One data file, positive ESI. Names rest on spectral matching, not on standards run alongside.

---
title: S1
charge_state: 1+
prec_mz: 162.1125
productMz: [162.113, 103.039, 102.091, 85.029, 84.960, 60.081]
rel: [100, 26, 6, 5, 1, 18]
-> Composition C7H16NO3+; not identified further. Retention time: 17 s.

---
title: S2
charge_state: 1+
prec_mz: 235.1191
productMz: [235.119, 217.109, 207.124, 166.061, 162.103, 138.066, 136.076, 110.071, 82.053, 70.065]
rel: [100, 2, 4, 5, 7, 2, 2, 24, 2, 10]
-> C11H14N4O2, seen as [M+H]+. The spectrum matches Cyclo(his-pro), O=C1NC(Cc2cnc[nH]2)C(=O)N2CCCC12 (MSI level 2). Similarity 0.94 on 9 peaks. Retention time: 17 s.

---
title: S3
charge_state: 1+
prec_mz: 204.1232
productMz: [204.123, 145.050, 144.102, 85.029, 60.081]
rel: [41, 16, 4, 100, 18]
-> Composition C9H18NO4+; not identified further. Retention time: 19 s.

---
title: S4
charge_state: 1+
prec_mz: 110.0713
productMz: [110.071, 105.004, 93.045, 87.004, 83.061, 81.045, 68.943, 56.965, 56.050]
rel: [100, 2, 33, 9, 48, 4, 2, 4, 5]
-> Composition C5H8N3+; not identified further. Possibly formed in the source. Retention time: 20 s.

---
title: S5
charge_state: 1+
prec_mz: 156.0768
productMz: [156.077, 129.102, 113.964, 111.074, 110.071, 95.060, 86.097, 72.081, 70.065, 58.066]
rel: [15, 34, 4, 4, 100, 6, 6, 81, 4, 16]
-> C6H10N3O2+; most likely C6H9N3O2 as [M+H]+. No structure assigned. Retention time: 21 s.
Chance of each structure for C6H9N3O2 [M+H]+: histidine, NC(Cc1c[nH]cn1)C(=O)O 0.39; Cc1ncc(N)n1CC(=O)O (in silico) 0.03; none of these 0.58

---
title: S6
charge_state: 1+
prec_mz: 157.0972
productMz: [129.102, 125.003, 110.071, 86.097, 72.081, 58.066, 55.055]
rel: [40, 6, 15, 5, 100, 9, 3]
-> Composition C7H13N2O2+; not identified further. Retention time: 23 s.

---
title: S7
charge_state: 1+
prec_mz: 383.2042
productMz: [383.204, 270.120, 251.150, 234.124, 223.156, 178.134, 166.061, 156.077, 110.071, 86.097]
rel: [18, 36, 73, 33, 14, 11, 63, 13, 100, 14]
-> Formula only (level 4): C16H26N6O5, [M+H]+. Retention time: 25 s.

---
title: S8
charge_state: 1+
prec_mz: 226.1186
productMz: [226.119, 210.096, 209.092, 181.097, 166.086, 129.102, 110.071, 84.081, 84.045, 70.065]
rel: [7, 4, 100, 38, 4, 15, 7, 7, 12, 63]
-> C10H16N3O3+; most likely C10H15N3O3 as [M+H]+. No structure assigned. Retention time: 26 s.
Chance of each structure for C10H15N3O3 [M+H]+: NC(=O)CCC1NC(=O)C2CCCN2C1=O (in silico) 0.20; NC(=O)C1CCC(=O)N2CCCC2C(=O)N1 0.04; NC(=O)C1CCCN1C(=O)C1CCC(=O)N1 0.03; none of these 0.73

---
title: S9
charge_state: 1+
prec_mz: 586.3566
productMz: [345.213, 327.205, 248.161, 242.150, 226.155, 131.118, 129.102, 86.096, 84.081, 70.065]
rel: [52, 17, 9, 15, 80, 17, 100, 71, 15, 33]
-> C26H48N7O8+; most likely C26H47N7O8 as [M+H]+. No structure assigned. Retention time: 28 s.

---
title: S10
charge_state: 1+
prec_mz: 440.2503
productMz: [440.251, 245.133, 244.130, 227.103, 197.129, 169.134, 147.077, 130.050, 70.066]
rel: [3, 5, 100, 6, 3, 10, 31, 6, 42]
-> C20H34N5O6+; most likely C20H33N5O6 as [M+H]+. No structure assigned. Retention time: 28 s.
Chance of each structure for C20H33N5O6 [M+H]+: CC(C)C(NC(=O)C1CCCN1)C(=O)N1CCCC1C(=O)NC(CCC(N)=O)C(=O)O (in silico) 0.22; none of these 0.78

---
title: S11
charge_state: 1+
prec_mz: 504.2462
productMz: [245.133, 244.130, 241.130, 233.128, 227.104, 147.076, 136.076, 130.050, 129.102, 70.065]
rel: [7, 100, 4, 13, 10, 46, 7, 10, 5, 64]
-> C24H34N5O7+; most likely C24H33N5O7 as [M+H]+. No structure assigned. Class: Polypeptides. Retention time: 36 s.
Chance of each structure for C24H33N5O7 [M+H]+: NC(=O)CCC(NC(=O)C1CCCN1C(=O)C(Cc1ccc(O)cc1)NC(=O)C1CCCN1)C(=O)O (in silico) 0.23; none of these 0.77

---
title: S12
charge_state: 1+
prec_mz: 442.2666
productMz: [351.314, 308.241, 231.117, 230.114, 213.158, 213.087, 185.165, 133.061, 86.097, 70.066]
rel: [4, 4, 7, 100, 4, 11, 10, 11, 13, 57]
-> C20H36N5O6+; most likely C20H35N5O6 as [M+H]+. No structure assigned. Retention time: 39 s.
Chance of each structure for C20H35N5O6 [M+H]+: CC(C)CC(N)C(=O)NC(C(=O)N1CCCC1C(=O)NC(CC(N)=O)C(=O)O)C(C)C (in silico) 0.07; CCC(C)C(N)C(=O)NC(C(=O)N1CCCC1C(=O)NC(CC(N)=O)C(=O)O)C(C)C (in silico) 0.04; none of these 0.89

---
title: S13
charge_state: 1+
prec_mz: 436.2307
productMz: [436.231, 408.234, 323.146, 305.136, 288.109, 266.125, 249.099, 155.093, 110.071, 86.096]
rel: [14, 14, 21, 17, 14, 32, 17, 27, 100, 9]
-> C19H30N7O5+; most likely C19H29N7O5 as [M+H]+. No structure assigned. Retention time: 40 s.

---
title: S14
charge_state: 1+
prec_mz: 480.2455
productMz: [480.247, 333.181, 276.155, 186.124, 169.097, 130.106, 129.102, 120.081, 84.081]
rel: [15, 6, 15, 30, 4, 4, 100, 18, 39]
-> C22H34N5O7+; most likely C22H33N5O7 as [M+H]+. No structure assigned. Retention time: 45 s.
Chance of each structure for C22H33N5O7 [M+H]+: NCCCCC(NC(=O)CNC(=O)C(N)Cc1ccccc1)C(=O)NC(CCC(=O)O)C(=O)O (in silico) 0.18; none of these 0.82

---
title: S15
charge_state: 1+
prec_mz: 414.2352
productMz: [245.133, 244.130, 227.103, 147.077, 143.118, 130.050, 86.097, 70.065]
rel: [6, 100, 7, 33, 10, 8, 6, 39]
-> C18H32N5O6+; most likely C18H31N5O6 as [M+H]+. No structure assigned. Retention time: 58 s.
Chance of each structure for C18H31N5O6 [M+H]+: CC(C)CC(NC(=O)CN)C(=O)N1CCCC1C(=O)NC(CCC(N)=O)C(=O)O (in silico) 0.06; CCC(C)C(NC(=O)CN)C(=O)N1CCCC1C(=O)NC(CCC(N)=O)C(=O)O (in silico) 0.05; none of these 0.89

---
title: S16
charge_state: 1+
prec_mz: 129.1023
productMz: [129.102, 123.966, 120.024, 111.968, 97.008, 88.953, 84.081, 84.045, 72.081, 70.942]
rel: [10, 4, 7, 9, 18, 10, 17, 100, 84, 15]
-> Composition C6H13N2O+; not identified further. Retention time: 62 s.

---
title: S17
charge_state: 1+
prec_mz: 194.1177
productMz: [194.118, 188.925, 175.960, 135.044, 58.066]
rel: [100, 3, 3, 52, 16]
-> C11H16NO2+; most likely C11H15NO2 as [M+H]+. No structure assigned. Retention time: 68 s.
Chance of each structure for C11H15NO2 [M+H]+: 1,3-Benzodioxolylbutanamine, CCC(N)Cc1ccc2c(c1)OCO2 0.26; 3-[[ethyl(methyl)amino]methyl]benzoic acid, CCN(C)Cc1cccc(C(=O)O)c1 0.04; CNC(C)Cc1cccc(C(=O)O)c1 (in silico) 0.03; none of these 0.67

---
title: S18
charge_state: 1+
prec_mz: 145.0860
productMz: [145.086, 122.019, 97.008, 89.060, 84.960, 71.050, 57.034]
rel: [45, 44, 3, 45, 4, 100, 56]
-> Composition C7H13O3+; not identified further. Retention time: 73 s.
Chance of each structure: 1-butyrylglycerol, CCCC(=O)OCC(O)CO as [M+H-H2O]+ 0.30; [(2R)-oxiran-2-yl]methyl butanoate, CCCC(=O)OCC1CO1 as [M+H]+ 0.05; none of these 0.65

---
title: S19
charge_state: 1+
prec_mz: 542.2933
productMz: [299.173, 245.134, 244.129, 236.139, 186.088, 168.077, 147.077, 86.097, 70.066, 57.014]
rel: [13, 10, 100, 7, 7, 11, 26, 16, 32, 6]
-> C23H40N7O8+; most likely C23H39N7O8 as [M+H]+. No structure assigned. Retention time: 82 s.
Chance of each structure for C23H39N7O8 [M+H]+: CC(C)CC(NC(=O)CNC(=O)C(N)CCC(N)=O)C(=O)N1CCCC1C(=O)NC(CCC(N)=O)C(=O)O (in silico) 0.10; CCC(C)C(NC(=O)CNC(=O)C(N)CCC(N)=O)C(=O)N1CCCC1C(=O)NC(CCC(N)=O)C(=O)O (in silico) 0.03; none of these 0.87

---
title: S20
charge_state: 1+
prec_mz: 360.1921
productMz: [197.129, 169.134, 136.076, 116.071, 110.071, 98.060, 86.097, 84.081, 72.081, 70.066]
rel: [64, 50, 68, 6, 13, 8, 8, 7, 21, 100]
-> C19H26N3O4+; most likely C19H25N3O4 as [M+H]+. No structure assigned. Retention time: 112 s.
Chance of each structure for C19H25N3O4 [M+H]+: CC(C)C1NC(=O)C2CCCN2C(=O)C(Cc2ccc(O)cc2)NC1=O (in silico) 0.16; none of these 0.84

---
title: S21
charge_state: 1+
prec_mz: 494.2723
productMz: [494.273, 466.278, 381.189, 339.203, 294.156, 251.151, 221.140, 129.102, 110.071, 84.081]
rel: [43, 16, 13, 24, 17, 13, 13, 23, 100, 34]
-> C22H36N7O6+; most likely C22H35N7O6 as [M+H]+. No structure assigned. Retention time: 113 s.

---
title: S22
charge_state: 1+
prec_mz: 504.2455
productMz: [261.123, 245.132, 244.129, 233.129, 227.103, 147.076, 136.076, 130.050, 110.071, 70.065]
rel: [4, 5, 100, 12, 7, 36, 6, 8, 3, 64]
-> Composition C24H34N5O7+; not identified further. Retention time: 114 s.

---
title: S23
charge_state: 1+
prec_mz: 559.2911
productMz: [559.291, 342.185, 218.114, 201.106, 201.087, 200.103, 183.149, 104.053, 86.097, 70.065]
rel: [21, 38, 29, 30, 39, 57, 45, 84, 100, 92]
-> C24H43N6O7S+; most likely C24H42N6O7S as [M+H]+. No structure assigned. Class: Polypeptides. Retention time: 116 s.
Chance of each structure for C24H42N6O7S [M+H]+: CCC(C)C(NC(=O)C1CCCN1C(=O)C(N)CCSC)C(=O)NC(CCC(N)=O)C(=O)NC(C)C(=O)O 0.29; CSCCC(N)C(=O)N1CCCC1C(=O)NC(CC(C)C)C(=O)NC(CCC(N)=O)C(=O)NC(C)C(=O)O (in silico) 0.05; none of these 0.66

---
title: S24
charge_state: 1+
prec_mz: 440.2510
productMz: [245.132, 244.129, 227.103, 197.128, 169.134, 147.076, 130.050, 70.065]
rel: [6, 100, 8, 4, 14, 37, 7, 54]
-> C20H34N5O6+; most likely C20H33N5O6 as [M+H]+. No structure assigned. Retention time: 116 s.
Chance of each structure for C20H33N5O6 [M+H]+: CC(C)C(NC(=O)C1CCCN1)C(=O)N1CCCC1C(=O)NC(CCC(N)=O)C(=O)O (in silico) 0.22; none of these 0.78

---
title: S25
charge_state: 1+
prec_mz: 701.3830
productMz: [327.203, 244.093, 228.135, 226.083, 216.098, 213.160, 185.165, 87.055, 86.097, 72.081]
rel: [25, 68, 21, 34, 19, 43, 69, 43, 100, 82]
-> C30H53N8O11+; most likely C30H52N8O11 as [M+H]+. No structure assigned. Class: Carboxylic acids and derivatives. Retention time: 117 s.

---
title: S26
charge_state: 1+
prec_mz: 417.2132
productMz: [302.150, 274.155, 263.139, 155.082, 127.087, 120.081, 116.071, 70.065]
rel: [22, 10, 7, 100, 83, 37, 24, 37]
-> C21H29N4O5+; most likely C21H28N4O5 as [M+H]+. No structure assigned. Retention time: 118 s.
Chance of each structure for C21H28N4O5 [M+H]+: NCC(=O)N1CCCC1C(=O)NC(Cc1ccccc1)C(=O)N1CCCC1C(=O)O (in silico) 0.21; none of these 0.79

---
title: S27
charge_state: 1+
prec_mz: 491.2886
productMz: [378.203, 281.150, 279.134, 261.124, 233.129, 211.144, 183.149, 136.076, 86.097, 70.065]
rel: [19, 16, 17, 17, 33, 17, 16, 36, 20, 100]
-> C25H39N4O6+; most likely C25H38N4O6 as [M+H]+. No structure assigned. Retention time: 118 s.
Chance of each structure for C25H38N4O6 [M+H]+: CCC(C)C(N)C(=O)N1CCCC1C(=O)NC(Cc1ccc(O)cc1)C(=O)NC(C(=O)O)C(C)C (in silico) 0.22; none of these 0.78

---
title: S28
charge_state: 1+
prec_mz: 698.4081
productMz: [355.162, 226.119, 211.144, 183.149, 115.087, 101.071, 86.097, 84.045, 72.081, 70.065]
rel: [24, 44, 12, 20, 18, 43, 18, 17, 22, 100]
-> C32H56N7O10+; most likely C32H55N7O10 as [M+H]+. No structure assigned. Retention time: 119 s.

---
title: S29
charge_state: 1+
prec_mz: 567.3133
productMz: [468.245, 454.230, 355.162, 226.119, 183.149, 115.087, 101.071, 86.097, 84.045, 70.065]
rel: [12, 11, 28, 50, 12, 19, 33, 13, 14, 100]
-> C26H43N6O8+; most likely C26H42N6O8 as [M+H]+. No structure assigned. Retention time: 119 s.

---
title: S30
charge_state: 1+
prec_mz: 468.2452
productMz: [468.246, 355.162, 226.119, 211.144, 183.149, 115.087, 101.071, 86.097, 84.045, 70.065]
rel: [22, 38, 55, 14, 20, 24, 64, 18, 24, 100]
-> C21H34N5O7+; most likely C21H33N5O7 as [M+H]+. No structure assigned. Retention time: 119 s.

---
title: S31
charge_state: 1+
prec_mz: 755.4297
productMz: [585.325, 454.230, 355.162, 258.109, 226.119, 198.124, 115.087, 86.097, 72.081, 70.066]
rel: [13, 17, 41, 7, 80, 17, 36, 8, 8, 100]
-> C34H59N8O11+; most likely C34H58N8O11 as [M+H]+. No structure assigned. Retention time: 120 s.

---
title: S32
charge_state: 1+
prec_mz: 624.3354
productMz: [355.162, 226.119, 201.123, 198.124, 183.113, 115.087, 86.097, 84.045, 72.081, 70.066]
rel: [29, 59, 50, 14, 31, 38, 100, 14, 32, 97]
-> C28H46N7O9+; most likely C28H45N7O9 as [M+H]+. No structure assigned. Retention time: 121 s.
Chance of each structure for C28H45N7O9 [M+H]+: CCC(C)C1NC(=O)CNC(=O)C(C(C)C)NC(=O)C(CCC(=O)O)NC(=O)C(CCC(N)=O)NC(=O)C2CCCN2C1=O (in silico) 0.12; none of these 0.88

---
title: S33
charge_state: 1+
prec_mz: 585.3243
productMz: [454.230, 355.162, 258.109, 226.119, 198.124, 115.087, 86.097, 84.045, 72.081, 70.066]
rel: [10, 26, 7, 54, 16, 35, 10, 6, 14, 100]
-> C26H45N6O9+; most likely C26H44N6O9 as [M+H]+. No structure assigned. Retention time: 121 s.

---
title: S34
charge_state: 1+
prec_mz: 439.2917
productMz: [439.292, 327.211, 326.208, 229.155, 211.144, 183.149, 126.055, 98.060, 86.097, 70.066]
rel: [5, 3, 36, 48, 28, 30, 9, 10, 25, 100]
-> C22H39N4O5+; most likely C22H38N4O5 as [M+H]+. No structure assigned. Retention time: 121 s.
Chance of each structure for C22H38N4O5 [M+H]+: CC(C)CC(N)C(=O)N1CCCC1C(=O)N1CCCC1C(=O)NC(CC(C)C)C(=O)O 0.04; CCC(C)C(NC(=O)C1CCCN1C(=O)C1CCCN1C(=O)C(N)CC(C)C)C(=O)O (in silico) 0.04; CCC(C)C(N)C(=O)N1CCCC1C(=O)N1CCCC1C(=O)NC(C(=O)O)C(C)CC (in silico) 0.03; CCC(C)C(N)C(=O)N1CCCC1C(=O)N1CCCC1C(=O)NC(CC(C)C)C(=O)O (in silico) 0.03; none of these 0.86

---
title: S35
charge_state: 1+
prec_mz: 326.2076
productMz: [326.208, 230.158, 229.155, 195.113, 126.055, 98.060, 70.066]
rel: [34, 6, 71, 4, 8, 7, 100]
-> Composition C16H28N3O4+; not identified further. Class: Polypeptides. Retention time: 122 s.

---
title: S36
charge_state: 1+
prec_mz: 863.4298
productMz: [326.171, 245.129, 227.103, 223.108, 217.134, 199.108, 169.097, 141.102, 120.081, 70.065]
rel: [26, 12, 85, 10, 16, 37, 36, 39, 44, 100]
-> C43H59N8O11+; most likely C43H58N8O11 as [M+H]+. No structure assigned. Class: Polypeptides. Retention time: 124 s.

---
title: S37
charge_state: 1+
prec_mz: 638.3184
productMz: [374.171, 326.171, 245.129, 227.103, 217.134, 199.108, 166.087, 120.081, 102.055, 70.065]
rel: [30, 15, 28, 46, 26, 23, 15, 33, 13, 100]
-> C33H44N5O8+; most likely C33H43N5O8 as [M+H]+. No structure assigned. Retention time: 125 s.
Chance of each structure for C33H43N5O8 [M+H]+: CC(C)C(NC(=O)C(CCC(=O)O)NC(=O)C1CCCN1C(=O)C(N)Cc1ccccc1)C(=O)NC(Cc1ccccc1)C(=O)O (in silico) 0.19; none of these 0.81

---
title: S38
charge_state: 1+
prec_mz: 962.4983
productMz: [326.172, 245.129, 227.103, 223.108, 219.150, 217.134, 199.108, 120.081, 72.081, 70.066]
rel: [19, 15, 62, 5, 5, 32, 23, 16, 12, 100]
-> C48H68N9O12+; most likely C48H67N9O12 as [M+H]+. No structure assigned. Retention time: 126 s.
Chance of each structure for C48H67N9O12 [M+H]+: CC(NC(=O)C(N)C(C)C)C(=O)N1CCCC1C(=O)NC(Cc1ccccc1)C(=O)N1CCCC1C(=O)NC(CCC(=O)O)C(=O)NC(C(=O)NC(Cc1ccccc1)C(=O)NCC(=O)O)C(C)C (in silico) 0.10; none of these 0.90

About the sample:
Species named by the depositors: Bacteria
Instrument: Q Exactive
Preparation in this study: Methanol extraction of cultures; C18 reversed-phase UHPLC, Thermo Q Exactive, positive polarity data-dependent LC-MS/MS.
Study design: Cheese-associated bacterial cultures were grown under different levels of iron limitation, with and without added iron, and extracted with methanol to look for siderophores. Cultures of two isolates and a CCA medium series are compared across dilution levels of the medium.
Strain: JB232
Study: Cheese culture extracts 20190516
Repository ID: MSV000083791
